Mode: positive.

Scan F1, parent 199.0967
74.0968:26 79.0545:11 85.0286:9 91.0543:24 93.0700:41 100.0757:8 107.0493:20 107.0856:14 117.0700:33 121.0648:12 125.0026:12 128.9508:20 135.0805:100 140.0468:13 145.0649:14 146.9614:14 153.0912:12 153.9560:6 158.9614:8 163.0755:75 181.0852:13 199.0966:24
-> Ion formula C10H15O4+; adduct and structure open. Confidence 1.00. Elutes at 1.9 min.
Peak assignments: 79.0545 C6H7+; 85.0286 C4H5O2+; 91.0543 C7H7+; 93.0700 C7H9+; 107.0493 C7H7O+ (C3H8O3 lost); 107.0856 C8H11+ (C2H4O4 lost); 117.0700 C9H9+ (CH6O4 lost); 121.0648 C8H9O+ (C2H6O3 lost); 135.0805 C9H11O+ (CH2O2 + H2O lost); 140.0468 C7H8O3+•; 145.0649 C10H9O+ (3 H2O lost); 153.0912 C9H13O2+ (CH2O2 lost); 163.0755 C10H11O2+ (2 H2O lost); 181.0852 C10H13O3+ (H2O lost); 199.0966 C10H15O4+ precursor

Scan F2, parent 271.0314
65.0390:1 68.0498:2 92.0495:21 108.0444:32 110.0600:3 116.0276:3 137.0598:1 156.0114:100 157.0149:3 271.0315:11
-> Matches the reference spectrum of sulfamethizole. Formula C9H10N4O2S2, ion [M+H]+, structure n1nc(NS(=O)(=O)c2ccc(N)cc2)sc1C. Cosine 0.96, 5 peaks. Elutes at 2.1 min.
Peak assignments: 92.0495 C6H6N+; 108.0444 C6H6NO+; 110.0600 C6H8NO+; 116.0276 C3H6N3S+; 156.0114 C6H6NO2S+; 271.0315 C9H11N4O2S2+ precursor

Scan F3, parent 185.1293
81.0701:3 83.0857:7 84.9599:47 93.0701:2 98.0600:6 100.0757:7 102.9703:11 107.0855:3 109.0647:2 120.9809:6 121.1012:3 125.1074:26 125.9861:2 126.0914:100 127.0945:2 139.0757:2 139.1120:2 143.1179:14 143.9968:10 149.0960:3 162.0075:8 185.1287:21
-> C9H17N2O2+; most likely C9H16N2O2 as [M+H]+. No structure assigned. Confidence 0.93. Elutes at 2.2 min.
Possible structures for C9H16N2O2 [M+H]+ (probability): N-[3-(2-oxopyrrolidin-1-yl)propyl]acetamide, CC(=O)NCCCN1CCCC1=O, p=49%; none of these, p=51%
Peak assignments: 83.0857 C6H11+; 98.0600 C5H8NO+ (C4H9NO lost); 100.0757 C5H10NO+ (C4H7NO lost); 125.1074 C7H13N2+ (C2H4O2 lost); 126.0914 C7H12NO+ (C2H5NO lost); 143.1179 C7H15N2O+ (C2H2O lost); 185.1287 C9H17N2O2+ precursor

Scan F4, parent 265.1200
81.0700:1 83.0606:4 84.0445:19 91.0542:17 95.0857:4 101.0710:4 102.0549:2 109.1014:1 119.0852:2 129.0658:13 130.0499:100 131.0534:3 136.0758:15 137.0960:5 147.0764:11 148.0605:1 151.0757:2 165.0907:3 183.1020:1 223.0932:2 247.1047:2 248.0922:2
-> Putatively Phenylacetylglutamine (C13H16N2O4, [M+H]+): NC(=O)CCC(NC(=O)Cc1ccccc1)C(=O)O. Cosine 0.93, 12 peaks. Elutes at 2.2 min.
Peak assignments: 83.0606 C4H7N2+; 84.0445 C4H6NO+; 91.0542 C7H7+ benzyl/tropylium; 101.0710 C4H9N2O+; 102.0549 C4H8NO2+; 129.0658 C5H9N2O2+; 130.0499 C5H8NO3+; 136.0758 C8H10NO+; 147.0764 C5H11N2O3+; 248.0922 C13H14NO4+ (NH3 lost)

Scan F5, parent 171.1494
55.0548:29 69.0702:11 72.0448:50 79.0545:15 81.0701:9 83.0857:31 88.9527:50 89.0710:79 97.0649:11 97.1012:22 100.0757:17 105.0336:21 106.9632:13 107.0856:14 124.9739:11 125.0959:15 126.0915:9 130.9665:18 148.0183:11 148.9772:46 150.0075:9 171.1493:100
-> Ion formula C9H19N2O+; adduct and structure open. Confidence 0.96. Elutes at 2.2 min.
Possible structures for C9H18N2O [M+H]+ (probability): 3-Cyclohexyl-1,1-dimethylurea, CN(C)C(=O)NC1CCCCC1, p=36%; none of these, p=64%
Peak assignments: 55.0548 C4H7+; 69.0702 C5H9+; 72.0448 C3H6NO+ (C6H13N lost); 79.0545 C6H7+ (C3H12N2O lost); 81.0701 C6H9+ (C3H10N2O lost); 83.0857 C6H11+ (C3H8N2O lost); 89.0710 C3H9N2O+ (C6H10 lost); 97.0649 C6H9O+ (C3H10N2 lost); 97.1012 C7H13+ (C2H6N2O lost); 100.0757 C5H10NO+ (C4H9N lost); 107.0856 C8H11+ (CH8N2O lost); 125.0959 C8H13O+ (CH6N2 lost); 126.0915 C7H12NO+ (C2H7N lost); 171.1493 C9H19N2O+ precursor

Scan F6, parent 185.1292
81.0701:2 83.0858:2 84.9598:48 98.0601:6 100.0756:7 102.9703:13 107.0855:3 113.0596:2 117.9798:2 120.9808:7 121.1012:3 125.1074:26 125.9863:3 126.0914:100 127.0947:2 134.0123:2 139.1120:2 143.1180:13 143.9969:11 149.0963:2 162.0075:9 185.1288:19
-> C9H17N2O2+; most likely C9H16N2O2 as [M+H]+. No structure assigned. Confidence 0.93. Elutes at 2.4 min.
Possible structures for C9H16N2O2 [M+H]+ (probability): N-[3-(2-oxopyrrolidin-1-yl)propyl]acetamide, CC(=O)NCCCN1CCCC1=O, p=49%; none of these, p=51%
Peak assignments: 98.0601 C5H8NO+ (C4H9NO lost); 100.0756 C5H10NO+ (C4H7NO lost); 125.1074 C7H13N2+ (C2H4O2 lost); 126.0914 C7H12NO+ (C2H5NO lost); 143.1180 C7H15N2O+ (C2H2O lost); 185.1288 C9H17N2O2+ precursor

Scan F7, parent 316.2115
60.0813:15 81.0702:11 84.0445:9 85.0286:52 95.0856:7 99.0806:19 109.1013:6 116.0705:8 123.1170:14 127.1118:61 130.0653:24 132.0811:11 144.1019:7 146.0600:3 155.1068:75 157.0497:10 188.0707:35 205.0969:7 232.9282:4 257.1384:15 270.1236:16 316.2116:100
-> [M+H]+ of CAR 9:1;O, C16H29NO5 (rule-based lipid annotation). Elutes at 2.4 min.
Peak assignments: 60.0813 C3H10N+; 81.0702 C6H9+; 84.0445 C4H6NO+; 85.0286 C4H5O2+; 95.0856 C7H11+; 99.0806 C6H11O+; 109.1013 C8H13+; 116.0705 C5H10NO2+; 123.1170 C9H15+; 127.1118 C8H15O+; 130.0653 C9H8N+; 132.0811 C9H10N+; 144.1019 C7H14NO2+; 146.0600 C9H8NO+; 155.1068 C9H15O2+; 157.0497 C7H9O4+; 257.1384 C13H21O5+ (C3H9N lost); 316.2116 C16H30NO5+ precursor

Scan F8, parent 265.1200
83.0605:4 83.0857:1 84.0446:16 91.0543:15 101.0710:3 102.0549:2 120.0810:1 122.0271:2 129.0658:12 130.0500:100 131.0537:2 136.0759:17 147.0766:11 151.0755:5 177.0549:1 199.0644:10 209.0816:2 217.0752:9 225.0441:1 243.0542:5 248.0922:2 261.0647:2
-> Neutral formula C13H16N2O4 ([M+H]+); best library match Phenylacetylglutamine, SMILES NC(=O)CCC(NC(=O)Cc1ccccc1)C(=O)O. A positional isomer or stereoisomer could give the same spectrum. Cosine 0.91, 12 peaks. Elutes at 2.4 min.
Peak assignments: 83.0605 C4H7N2+; 84.0446 C4H6NO+; 91.0543 C7H7+ benzyl/tropylium; 101.0710 C4H9N2O+; 102.0549 C4H8NO2+; 129.0658 C5H9N2O2+; 130.0500 C5H8NO3+; 136.0759 C8H10NO+; 147.0766 C5H11N2O3+; 248.0922 C13H14NO4+ (NH3 lost)

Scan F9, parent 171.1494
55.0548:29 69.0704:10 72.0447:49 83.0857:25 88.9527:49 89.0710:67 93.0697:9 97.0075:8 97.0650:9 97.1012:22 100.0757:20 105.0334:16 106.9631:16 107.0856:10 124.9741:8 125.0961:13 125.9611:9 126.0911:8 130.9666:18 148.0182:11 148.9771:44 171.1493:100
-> Ion formula C9H19N2O+; adduct and structure open. Confidence 0.96. Elutes at 2.4 min.
Possible structures for C9H18N2O [M+H]+ (probability): 3-Cyclohexyl-1,1-dimethylurea, CN(C)C(=O)NC1CCCCC1, p=36%; none of these, p=64%
Peak assignments: 55.0548 C4H7+; 69.0704 C5H9+; 72.0447 C3H6NO+ (C6H13N lost); 83.0857 C6H11+ (C3H8N2O lost); 89.0710 C3H9N2O+ (C6H10 lost); 93.0697 C7H9+ (C2H10N2O lost); 97.0650 C6H9O+ (C3H10N2 lost); 97.1012 C7H13+ (C2H6N2O lost); 100.0757 C5H10NO+ (C4H9N lost); 107.0856 C8H11+ (CH8N2O lost); 125.0961 C8H13O+ (CH6N2 lost); 126.0911 C7H12NO+ (C2H7N lost); 171.1493 C9H19N2O+ precursor

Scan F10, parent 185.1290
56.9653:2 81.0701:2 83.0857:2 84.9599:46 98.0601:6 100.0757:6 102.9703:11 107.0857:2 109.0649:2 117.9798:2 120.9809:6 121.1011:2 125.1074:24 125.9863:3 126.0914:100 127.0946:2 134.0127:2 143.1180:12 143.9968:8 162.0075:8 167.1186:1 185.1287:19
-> C9H17N2O2+; most likely C9H16N2O2 as [M+H]+. No structure assigned. Confidence 0.93. Elutes at 2.6 min.
Possible structures for C9H16N2O2 [M+H]+ (probability): N-[3-(2-oxopyrrolidin-1-yl)propyl]acetamide, CC(=O)NCCCN1CCCC1=O, p=49%; none of these, p=51%
Peak assignments: 98.0601 C5H8NO+ (C4H9NO lost); 100.0757 C5H10NO+ (C4H7NO lost); 125.1074 C7H13N2+ (C2H4O2 lost); 126.0914 C7H12NO+ (C2H5NO lost); 143.1180 C7H15N2O+ (C2H2O lost); 185.1287 C9H17N2O2+ precursor

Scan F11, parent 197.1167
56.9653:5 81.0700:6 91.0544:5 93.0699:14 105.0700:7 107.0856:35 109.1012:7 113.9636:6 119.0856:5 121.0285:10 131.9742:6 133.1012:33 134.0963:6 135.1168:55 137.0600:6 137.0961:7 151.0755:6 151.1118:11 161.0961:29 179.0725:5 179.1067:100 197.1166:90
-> Neutral formula C11H16O3 ([M+H]+); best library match Loliolide, SMILES CC1(C)CC(O)CC2(C)OC(=O)C=C12. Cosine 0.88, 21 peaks. Elutes at 2.6 min.
Peak assignments: 81.0700 C6H9+; 91.0544 C7H7+; 93.0699 C7H9+; 105.0700 C8H9+ (C3H8O3 lost); 107.0856 C8H11+ (C3H6O3 lost); 109.1012 C8H13+ (C3H4O3 lost); 119.0856 C9H11+ (C2H6O3 lost); 133.1012 C10H13+ (CH2O2 + H2O lost); 135.1168 C10H15+ (CH2O3 lost); 137.0600 C8H9O2+ (C3H8O lost); 137.0961 C9H13O+ (C2H4O2 lost); 151.0755 C9H11O2+ (C2H6O lost); 151.1118 C10H15O+ (CH2O2 lost); 161.0961 C11H13O+ (2 H2O lost); 179.1067 C11H15O2+ (H2O lost); 197.1166 C11H17O3+ precursor

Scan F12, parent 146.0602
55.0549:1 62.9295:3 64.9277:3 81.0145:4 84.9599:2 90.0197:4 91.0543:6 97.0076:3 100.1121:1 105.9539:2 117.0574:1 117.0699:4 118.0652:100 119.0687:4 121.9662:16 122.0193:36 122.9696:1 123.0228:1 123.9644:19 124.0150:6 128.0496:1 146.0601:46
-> Ion formula C9H8NO+; adduct and structure open. Confidence 1.00. Elutes at 2.6 min.
Peak assignments: 91.0543 C7H7+ (C2HNO lost); 118.0652 C8H8N+ (CO lost); 146.0601 C9H8NO+ precursor

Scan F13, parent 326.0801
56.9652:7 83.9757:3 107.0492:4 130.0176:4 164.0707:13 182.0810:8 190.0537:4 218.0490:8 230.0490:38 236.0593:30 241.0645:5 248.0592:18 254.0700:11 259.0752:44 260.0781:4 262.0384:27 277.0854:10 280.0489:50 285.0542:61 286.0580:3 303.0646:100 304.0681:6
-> Not annotated. Elutes at 2.6 min.

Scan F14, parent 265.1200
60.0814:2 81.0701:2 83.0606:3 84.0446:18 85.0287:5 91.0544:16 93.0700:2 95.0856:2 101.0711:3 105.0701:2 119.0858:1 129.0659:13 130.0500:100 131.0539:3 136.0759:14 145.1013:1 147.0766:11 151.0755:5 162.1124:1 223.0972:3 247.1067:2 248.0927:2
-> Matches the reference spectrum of Phenylacetylglutamine. Formula C13H16N2O4, ion [M+H]+, structure NC(=O)CCC(NC(=O)Cc1ccccc1)C(=O)O. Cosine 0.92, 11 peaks. Elutes at 2.8 min.
Peak assignments: 83.0606 C4H7N2+; 84.0446 C4H6NO+; 91.0544 C7H7+ benzyl/tropylium; 101.0711 C4H9N2O+; 129.0659 C5H9N2O2+; 130.0500 C5H8NO3+; 136.0759 C8H10NO+; 147.0766 C5H11N2O3+; 247.1067 C13H15N2O3+ (H2O lost); 248.0927 C13H14NO4+ (NH3 lost)

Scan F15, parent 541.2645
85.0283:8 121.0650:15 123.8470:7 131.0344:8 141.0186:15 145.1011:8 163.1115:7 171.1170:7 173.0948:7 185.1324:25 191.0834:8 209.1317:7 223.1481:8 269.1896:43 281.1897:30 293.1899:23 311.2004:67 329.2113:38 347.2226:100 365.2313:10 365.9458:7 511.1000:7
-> C27H41O11+; most likely C27H40O11 as [M+H]+. No structure assigned. Confidence 0.95. Elutes at 2.9 min.
Peak assignments: 85.0283 C4H5O2+; 121.0650 C8H9O+; 131.0344 C5H7O4+; 141.0186 C6H5O4+; 145.1011 C11H13+; 163.1115 C11H15O+; 171.1170 C13H15+; 185.1324 C14H17+; 209.1317 C16H17+; 223.1481 C17H19+; 269.1896 C19H25O+; 281.1897 C20H25O+; 293.1899 C21H25O+; 311.2004 C21H27O2+; 329.2113 C21H29O3+; 347.2226 C21H31O4+; 365.2313 C21H33O5+

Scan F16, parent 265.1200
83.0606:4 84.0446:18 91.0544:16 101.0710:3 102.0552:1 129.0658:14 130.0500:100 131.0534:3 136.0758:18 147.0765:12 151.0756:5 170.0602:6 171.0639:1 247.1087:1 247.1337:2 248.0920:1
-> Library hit: Phenylacetylglutamine; C13H16N2O4; [M+H]+; NC(=O)CCC(NC(=O)Cc1ccccc1)C(=O)O. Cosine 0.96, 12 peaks. Elutes at 3.0 min.
Peak assignments: 83.0606 C4H7N2+; 84.0446 C4H6NO+; 91.0544 C7H7+ benzyl/tropylium; 101.0710 C4H9N2O+; 102.0552 C4H8NO2+; 129.0658 C5H9N2O2+; 130.0500 C5H8NO3+; 136.0758 C8H10NO+; 147.0765 C5H11N2O3+; 247.1087 C13H15N2O3+ (H2O lost); 248.0920 C13H14NO4+ (NH3 lost)

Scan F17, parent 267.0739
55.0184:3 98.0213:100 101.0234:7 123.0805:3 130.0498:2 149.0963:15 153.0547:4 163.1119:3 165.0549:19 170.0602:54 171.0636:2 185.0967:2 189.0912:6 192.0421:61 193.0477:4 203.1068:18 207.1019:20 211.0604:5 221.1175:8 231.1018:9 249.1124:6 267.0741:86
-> C13H12N2NaO3+; most likely C13H12N2O3 as [M+Na]+. No structure assigned. Confidence 0.95. Elutes at 3.0 min.
Possible structures for C13H12N2O3 [M+Na]+ (probability): Indolyl-3-acryloylglycine, O=C(O)CNC(=O)C=Cc1c[nH]c2ccccc12, p=18%; 2-[3-(1H-indol-2-yl)prop-2-enoylamino]acetic acid, O=C(O)CNC(=O)C=Cc1cc2ccccc2[nH]1, p=18%; none of these, p=64%
Peak assignments: 98.0213 C2H5NNaO2+; 101.0234 C4H5O3+; 165.0549 C9H9O3+; 170.0602 C11H8NO+ (C2H4NNaO2 lost); 192.0421 C11H7NNaO+ (C2H5NO2 lost); 267.0741 C13H12N2NaO3+ precursor

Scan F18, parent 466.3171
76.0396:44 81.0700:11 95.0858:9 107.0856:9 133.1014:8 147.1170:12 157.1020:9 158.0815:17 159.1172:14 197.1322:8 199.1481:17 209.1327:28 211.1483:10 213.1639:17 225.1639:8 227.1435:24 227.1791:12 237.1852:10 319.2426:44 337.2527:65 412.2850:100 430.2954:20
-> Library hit: glycocholic acid; C26H43NO6; [M+H]+; CC(CCC(=O)NCC(=O)O)C1CCC2C3C(O)CC4CC(O)CCC4(C)C3CC(O)C12C. Elutes at 3.1 min.
Peak assignments: 76.0396 C2H6NO2+; 81.0700 C6H9+; 95.0858 C7H11+; 107.0856 C8H11+; 133.1014 C10H13+; 147.1170 C11H15+; 157.1020 C12H13+; 158.0815 C7H12NO3+; 159.1172 C12H15+; 197.1322 C15H17+; 199.1481 C15H19+; 209.1327 C16H17+; 211.1483 C16H19+; 213.1639 C16H21+; 225.1639 C17H21+; 227.1435 C16H19O+; 227.1791 C17H23+; 319.2426 C24H31+; 337.2527 C24H33O+; 412.2850 C26H38NO3+ (3 H2O lost); 430.2954 C26H40NO4+ (2 H2O lost)

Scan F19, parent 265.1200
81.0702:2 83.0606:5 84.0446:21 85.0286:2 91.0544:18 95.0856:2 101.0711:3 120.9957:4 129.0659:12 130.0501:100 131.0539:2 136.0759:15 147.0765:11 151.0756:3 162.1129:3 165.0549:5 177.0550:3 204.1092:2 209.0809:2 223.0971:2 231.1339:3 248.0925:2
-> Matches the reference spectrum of Phenylacetylglutamine. Formula C13H16N2O4, ion [M+H]+, structure NC(=O)CCC(NC(=O)Cc1ccccc1)C(=O)O. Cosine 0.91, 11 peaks. Elutes at 3.2 min.
Peak assignments: 83.0606 C4H7N2+; 84.0446 C4H6NO+; 91.0544 C7H7+ benzyl/tropylium; 101.0711 C4H9N2O+; 129.0659 C5H9N2O2+; 130.0501 C5H8NO3+; 136.0759 C8H10NO+; 147.0765 C5H11N2O3+; 248.0925 C13H14NO4+ (NH3 lost)

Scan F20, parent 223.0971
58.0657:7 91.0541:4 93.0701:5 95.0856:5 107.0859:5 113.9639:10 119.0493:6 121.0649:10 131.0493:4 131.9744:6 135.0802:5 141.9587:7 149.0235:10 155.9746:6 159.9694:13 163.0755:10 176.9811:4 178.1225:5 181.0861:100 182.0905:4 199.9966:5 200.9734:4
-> Ion formula C12H15O4+; adduct and structure open. May be an in-source fragment. Confidence 1.00. Elutes at 3.2 min.
Peak assignments: 93.0701 C7H9+; 95.0856 C7H11+; 107.0859 C8H11+; 119.0493 C8H7O+; 121.0649 C8H9O+; 131.0493 C9H7O+ (C3H8O3 lost); 135.0802 C9H11O+ (C3H4O3 lost); 149.0235 C8H5O3+ (C4H10O lost); 163.0755 C10H11O2+ (C2H4O2 lost); 181.0861 C10H13O3+ (C2H2O lost)

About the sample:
Organism: Homo sapiens
Acquired on: Q Exactive
Sample: method: C18 positive ESI, Q Exactive; clinical group: healthy; extract: methanol; material: urine
Study: Amerindians UrbanizationGradient
